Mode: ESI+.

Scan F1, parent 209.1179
MAIN PEAKS [> 20 %]: 79.0542 [C6H7+] / 91.0542 [C7H7+] / 93.0699 [C7H9+] / 105.0701 [C8H9+] / 107.0855 [C8H11+] / 121.0648 [C8H9O+ loss of C4H8O2] / 121.1013 [C9H13+ loss of C3H4O3] / 131.0856 [C10H11+ loss of C2H6O3] / 145.1013 [C11H13+ loss of CH2O2 + H2O] / 149.0961 [C10H13O+ loss of C2H4O2] / 163.0583 / 163.1117 [C11H15O+ loss of CH2O2] / 191.1063 [C12H15O2+ loss of H2O] / 209.1169 [precursor]
-> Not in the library, but it fragments like 12-hydroxyjasmonic acid (O=C(O)CC1CCC(=O)C1CC=CCCO) offset by -18.0106 = -H2O. That gives C12H17O3+. Treat the relationship as a lead only. Elutes at 3.9 min.

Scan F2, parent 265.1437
MAIN PEAKS [> 20 %]: 91.0543 [C7H7+] / 93.0699 [C7H9+] / 105.0699 [C8H9+] / 119.0856 [C9H11+] / 121.0649 [C8H9O+] / 131.0858 [C10H11+] / 135.0806 [C9H11O+] / 147.0805 [C10H11O+] / 175.0755 [C11H11O2+ loss of C4H10O2] / 175.1118 [C12H15O+ loss of C3H6O3] / 187.1120 [C13H15O+ loss of C2H6O3] / 203.1066 [C13H15O2+ loss of C2H6O2] / 247.1324 [C15H19O3+ loss of H2O] / 265.1423 [precursor]
-> Formula only (level 4): ion C15H21O4+; adduct uncertain. Elutes at 3.7 min.

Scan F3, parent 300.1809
MAIN PEAKS [> 20 %]: 86.0965 / 119.0857 [C9H11+] / 175.0753 / 211.1091 / 247.1328 [C15H19O3+ loss of 2 H2O + NH3] / 265.1432 [C15H21O4+ loss of H2O + NH3]
OTHER PEAKS [≤ 20 %]: 70.0653 / 95.0491 [C6H7O+] / 99.0553 / 105.0699 [C8H9+] / 135.0809 [C9H11O+] / 141.1027 / 159.1170 [C12H15+] / 169.0604
-> Ion formula C15H26NO5+; adduct and structure open. (p = 1.00). Elutes at 3.8 min.

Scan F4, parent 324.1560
MAIN PEAKS [> 20 %]: 70.0652 [C4H8N+] / 84.0444 [C4H6NO+] / 116.0707 [C5H10NO2+] / 181.0972 [C9H13N2O2+]
OTHER PEAKS [≤ 20 %]: 56.0497 [C3H6N+] / 61.0109 / 84.0808 [C5H10N+] / 86.0965 [C5H12N+] / 104.0529 / 122.0716 [C6H8N3+] / 136.0758 [C8H10NO+] / 209.0922 [C10H13N2O3+] / 261.1227 [C14H17N2O3+ loss of CH5NO2] / 324.1552 [precursor]
-> C15H22N3O5+; most likely C15H21N3O5 as [M+H]+. No structure assigned. (p = 0.80). Elutes at 3.0 min.
Candidates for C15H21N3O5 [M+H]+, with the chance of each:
- O=C1CCC(C(=O)N2CCCC2C(=O)N2CCCC2C(=O)O)N1 (in silico) 0.17
- none of these 0.83

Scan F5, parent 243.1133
MAIN PEAKS [> 20 %]: 86.0965 / 91.0543 [C7H7+] / 119.0857 [C9H11+] / 160.1123 [C11H14N+ loss of C3HNO2] / 170.0965 [C12H12N+ loss of C2H3NO2] / 179.1070 / 187.1232 [C12H15N2+ loss of C2O2] / 215.1182 [C13H15N2O+ loss of CO] / 243.1130 [precursor]
OTHER PEAKS [≤ 20 %]: 84.0445 [C4H6NO+] / 103.0543 [C8H7+] / 137.0962 / 161.0963 [C11H13O+ loss of C3H2N2O] / 165.0912 [C10H13O2+ loss of C4H2N2]
-> Tentative composition C14H15N2O2+. Likely class: Carboxylic acids and derivatives. (p = 0.72). Elutes at 3.9 min.

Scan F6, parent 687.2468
MAIN PEAKS [> 20 %]: 70.0652 [C4H8N+]
OTHER PEAKS [≤ 20 %]: 74.0601 [C3H8NO+] / 84.0445 [C4H6NO+] / 181.0611 / 199.1076 [C9H15N2O3+] / 227.1024 [C10H15N2O4+] / 235.0925 [C8H15N2O6+] / 310.1397 / 324.1188 [C14H18N3O6+] / 328.1511 [C14H22N3O6+] / 443.1774 / 453.1600 / 461.1859 [C17H33O14+] / 554.2087
-> C27H39N6O15+; most likely C27H38N6O15 as [M+H]+. No structure assigned. Likely class: Peptidomimetics. (p = 0.98). Elutes at 2.7 min.
Candidates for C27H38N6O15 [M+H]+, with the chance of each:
- CC(O)C(NC(=O)C(CCC(=O)O)NC(=O)C1CCCN1C(=O)C(CC(=O)O)NC(=O)C1CCC(=O)N1)C(=O)NC(CC(=O)O)C(=O)O (in silico) 0.20
- none of these 0.80

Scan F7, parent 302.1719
MAIN PEAKS [> 20 %]: 86.0600 [C4H8NO+] / 86.0964 [C5H12N+] / 132.0656 [C5H10NO3+] / 143.1178 [C7H15N2O+]
OTHER PEAKS [≤ 20 %]: 68.0494 [C4H6N+] / 70.0652 [C4H8N+] / 84.0807 [C5H10N+] / 85.0283 [C4H5O2+] / 114.0664 [C4H8N3O+] / 116.0705 [C5H10NO2+] / 145.1337 [C7H17N2O+] / 171.1129 [C8H15N2O2+] / 197.0807 [C10H13O4+] / 243.1700 [C12H23N2O3+ loss of CHNO2]
-> C13H24N3O5+; most likely C13H23N3O5 as [M+H]+. No structure assigned. Likely class: Carboxylic acids and derivatives. (p = 0.95). Elutes at 2.7 min.
Candidates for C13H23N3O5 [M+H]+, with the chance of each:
- CC(C)CC(NC(=O)CN)C(=O)N1CC(O)CC1C(=O)O 0.27
- CCC(C)C(NC(=O)CN)C(=O)N1CC(O)CC1C(=O)O (in silico) 0.06
- none of these 0.67

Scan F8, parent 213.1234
MAIN PEAKS [> 20 %]: 70.0652 [C4H8N+] / 213.1234 [precursor]
OTHER PEAKS [≤ 20 %]: 67.0545 / 71.0492 / 72.0807 / 81.0699 / 86.0966 / 88.0756 / 93.0698 / 105.0699 / 107.0853 / 116.0705 [C5H10NO2+ loss of C5H7NO] / 141.0662 / 185.0710
-> Ion formula C10H17N2O3+; adduct and structure open. Likely class: Carboxylic acids and derivatives. (p = 1.00). Elutes at 3.9 min.

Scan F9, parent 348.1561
MAIN PEAKS [> 20 %]: 84.0808 [C5H10N+] / 86.0964 [C5H12N+] / 91.0542 [C7H7+] / 110.0714 [C5H8N3+] / 119.0492 [C8H7O+] / 151.0754 [C9H11O2+] / 152.0818 [C7H10N3O+] / 156.0767 [C6H10N3O2+] / 198.0874 [C8H12N3O3+] / 215.1391
OTHER PEAKS [≤ 20 %]: 74.0601 [C3H8NO+] / 102.0551 [C4H8NO2+] / 170.1177 [C9H16NO2+] / 243.1347 [C11H19N2O4+]
-> C17H22N3O5+; most likely C17H21N3O5 as [M+H]+. No structure assigned. (p = 0.78). Elutes at 3.0 min.

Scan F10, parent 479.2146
MAIN PEAKS [> 20 %]: 116.0707 [C5H10NO2+] / 120.0809 [C8H10N+]
OTHER PEAKS [≤ 20 %]: 70.0652 [C4H8N+] / 74.0600 [C3H8NO+] / 84.0808 [C5H10N+] / 86.0964 [C5H12N+] / 98.0601 [C5H8NO+] / 126.0551 [C6H8NO2+] / 171.0763 [C7H11N2O3+] / 199.0717 [C8H11N2O4+] / 217.0816 [C8H13N2O5+] / 263.1388 [C14H19N2O3+] / 346.1397 [C17H20N3O5+] / 364.1496 [C17H22N3O6+]
-> C22H31N4O8+; most likely C22H30N4O8 as [M+H]+. No structure assigned. (p = 0.99). Elutes at 3.8 min.

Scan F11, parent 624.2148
MAIN PEAKS [> 20 %]: 70.0288 [C3H4NO+] / 70.0652 [C4H8N+] / 84.0808 [C5H10N+] / 88.0393 [C3H6NO2+] / 116.0707 [C5H10NO2+] / 136.0758 [C8H10NO+] / 185.0558 [C7H9N2O4+] / 231.0612 [C8H11N2O6+] / 279.1333 [C14H19N2O4+] / 346.0880 [C12H16N3O9+] / 481.1568 [C20H25N4O10+] / 509.1519 [C21H25N4O11+]
OTHER PEAKS [≤ 20 %]: 146.0603 [C9H8NO+] / 158.0446 [C6H8NO4+]
-> C26H34N5O13+; most likely C26H33N5O13 as [M+H]+. No structure assigned. (p = 0.99). Elutes at 3.2 min.

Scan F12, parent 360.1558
MAIN PEAKS [> 20 %]: 84.0808 [C5H10N+] / 145.0762 [C9H9N2+] / 154.0652 [C11H8N+] / 169.0761 [C11H9N2+] / 171.0917 [C11H11N2+] / 215.0815 [C12H11N2O2+] / 314.1499 [C17H20N3O3+ loss of CH2O2] / 316.1658 [C17H22N3O3+ loss of CO2] / 360.1533 [precursor]
OTHER PEAKS [≤ 20 %]: 70.0652 [C4H8N+] / 72.0808 [C4H10N+] / 86.0965 [C5H12N+] / 130.0654 [C9H8N+] / 144.0807 [C10H10N+]
-> C18H22N3O5+; most likely C18H21N3O5 as [M+H]+. No structure assigned. (p = 0.92). Elutes at 3.3 min.
Candidates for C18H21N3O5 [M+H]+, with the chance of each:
- CC(C)C(NC(=O)C1Cc2c([nH]c3ccccc23)C(C(=O)O)N1)C(=O)O (in silico) 0.10
- none of these 0.90

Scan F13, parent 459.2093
MAIN PEAKS [> 20 %]: 70.0652 [C4H8N+] / 86.0964 [C5H12N+] / 116.0706 [C5H10NO2+]
OTHER PEAKS [≤ 20 %]: 70.0287 [C3H4NO+] / 72.0808 [C4H10N+] / 84.0808 [C5H10N+] / 88.0394 [C3H6NO2+] / 182.0498 / 185.0560 [C7H9N2O4+] / 208.0291 / 231.0614 [C8H11N2O6+] / 316.1483 / 327.0873 / 344.1447 [C14H22N3O7+]
-> C19H31N4O9+; most likely C19H30N4O9 as [M+H]+. No structure assigned. Likely class: Polypeptides. (p = 0.95). Elutes at 3.6 min.
Candidates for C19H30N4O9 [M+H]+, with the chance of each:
- CC(C)CC(NC(=O)C(CC(=O)O)NC(=O)C(N)CC(=O)O)C(=O)N1CCCC1C(=O)O (in silico) 0.05
- CCC(C)C(NC(=O)C(CC(=O)O)NC(=O)C(N)CC(=O)O)C(=O)N1CCCC1C(=O)O (in silico) 0.05
- none of these 0.90

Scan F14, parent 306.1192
MAIN PEAKS [> 20 %]: 86.0964 [C5H12N+] / 128.0343 [C5H6NO3+] / 132.1019 [C6H14NO2+] / 242.1023 [C11H16NO5+ loss of CH2O2 + H2O] / 260.1131 [C11H18NO6+ loss of CH2O2]
OTHER PEAKS [≤ 20 %]: 68.9971 [C3HO2+] / 69.0700 [C5H9+] / 70.0652 [C4H8N+] / 84.0809 [C5H10N+] / 111.0079 [C5H3O3+] / 129.0182 [C5H5O4+] / 139.0028 / 196.0969 [C10H14NO3+] / 224.0913 [C11H14NO4+ loss of CH6O4]
-> Ion formula C12H20NO8+; adduct and structure open. Likely class: Carboxylic acids and derivatives. (p = 1.00). Elutes at 3.7 min.

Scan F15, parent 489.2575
MAIN PEAKS [> 20 %]: 86.0964 [C5H12N+] / 201.1235 [C9H17N2O3+] / 261.1444 [C11H21N2O5+]
OTHER PEAKS [≤ 20 %]: 70.0652 [C4H8N+] / 84.0808 [C5H10N+] / 116.0705 [C5H10NO2+] / 120.0808 [C8H10N+] / 148.0606 [C5H10NO4+] / 170.0603 [C11H8NO+] / 213.1232 [C10H17N2O3+] / 215.0821 [C12H11N2O2+] / 229.1181 [C10H17N2O4+] / 297.1805 [C15H25N2O4+] / 342.2012 [C16H28N3O5+]
-> C21H37N4O9+; most likely C21H36N4O9 as [M+H]+. No structure assigned. (p = 0.97). Elutes at 3.9 min.

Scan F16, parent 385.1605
MAIN PEAKS [> 20 %]: 118.0651 [C8H8N+] / 130.0652 [C9H8N+] / 160.0757 [C10H10NO+] / 188.0707 [C11H10NO2+] / 206.0812 [C11H12NO3+]
OTHER PEAKS [≤ 20 %]: 70.0652 [C4H8N+] / 72.0808 [C4H10N+] / 84.0808 [C5H10N+] / 85.0285 [C4H5O2+] / 86.0963 [C5H12N+] / 116.0707 [C5H10NO2+] / 132.0808 [C9H10N+] / 146.0603 [C9H8NO+] / 170.0602 [C11H8NO+]
-> C17H25N2O8+; most likely C17H21NO8 as [M+NH4]+. No structure assigned. (p = 0.94). Elutes at 3.8 min.
Candidates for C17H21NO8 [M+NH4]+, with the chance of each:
- O=C(O)C(Cc1c[nH]c2ccccc12)OC1OC(CO)C(O)C(O)C1O (in silico) 0.12
- none of these 0.88

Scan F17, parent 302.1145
MAIN PEAKS [> 20 %]: 130.0652 [C9H8N+]
OTHER PEAKS [≤ 20 %]: 70.0288 [C3H4NO+] / 70.0652 [C4H8N+] / 72.0809 / 84.0807 [C5H10N+] / 86.0965 / 158.0603 [C10H8NO+] / 159.0920 / 170.0600 [C11H8NO+] / 185.0710 [C11H9N2O+] / 188.0704 [C11H10NO2+] / 256.1079 [C14H14N3O2+ loss of CH2O2] / 284.1031 [C15H14N3O3+ loss of H2O] / 302.1147 [precursor]
-> Tentative composition C15H16N3O4+. Another ion of the same compound would help confirm this. (p = 0.89). Elutes at 3.5 min.

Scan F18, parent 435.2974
MAIN PEAKS [> 20 %]: 84.0808 [C5H10N+] / 191.0703 [C11H11O3+] / 435.2966 [precursor]
OTHER PEAKS [≤ 20 %]: 70.0652 [C4H8N+] / 86.0965 [C5H12N+] / 100.0757 [C5H10NO+] / 112.1121 [C7H14N+] / 113.0711 [C5H9N2O+] / 129.1387 [C7H17N2+] / 151.0757 [C9H11O2+] / 163.0755 [C10H11O2+] / 197.1290 [C10H17N2O2+] / 248.1281 [C14H18NO3+] / 271.2133 [C13H27N4O2+]
-> Ion C23H39N4O4+; neutral C23H38N4O4, RDBE 7; structure open. Elutes at 3.0 min.

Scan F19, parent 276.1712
MAIN PEAKS [> 20 %]: 84.0807 [C5H10N+] / 91.0543 [C7H7+] / 120.0810 [C8H10N+] / 138.0553 [C7H8NO2+] / 175.0863 [C10H11N2O+] / 231.1491 [C14H19N2O+ loss of CH3NO] / 259.1441 [C15H19N2O2+ loss of NH3] / 276.1708 [precursor]
OTHER PEAKS [≤ 20 %]: 70.0651 [C4H8N+] / 112.0757 [C6H10NO+] / 116.0703 [C5H10NO2+] / 129.1024 [C6H13N2O+] / 130.0653 [C9H8N+] / 186.1283 [C13H16N+ loss of C2H6N2O2]
-> C15H22N3O2+; most likely C15H21N3O2 as [M+H]+. No structure assigned. Likely class: Carboxylic acids and derivatives. (p = 0.94). Elutes at 2.3 min.
Candidates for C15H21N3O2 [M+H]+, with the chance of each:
- 3-(4-aminobutyl)-6-benzylpiperazine-2,5-dione, NCCCCC1NC(=O)C(Cc2ccccc2)NC1=O 0.17
- CC(C)(N)CC1NC(=O)C(Cc2ccccc2)NC1=O (in silico) 0.05
- none of these 0.78

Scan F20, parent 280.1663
MAIN PEAKS [> 20 %]: 84.0808 [C5H10N+] / 109.0761 [C6H9N2+] / 175.1231 [C11H15N2+] / 193.1337 [C11H17N2O+ loss of C3H5NO2] / 220.0603 / 280.1654 [precursor]
OTHER PEAKS [≤ 20 %]: 86.0964 [C5H12N+] / 121.0762 [C7H9N2+] / 177.1383 [C11H17N2+] / 192.1495 [C11H18N3+ loss of C3H4O3] / 201.0467 / 202.0500 / 219.0566 / 238.1554 [C12H20N3O2+ loss of C2H2O]
-> Ion C14H22N3O3+; neutral C14H21N3O3, RDBE 6; structure open. Elutes at 3.0 min.

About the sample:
Source: Mus musculus
Acquired on: Q Exactive
Run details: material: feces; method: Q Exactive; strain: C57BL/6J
Dataset: Hyperglycemic Gut Antibiotic Resilience
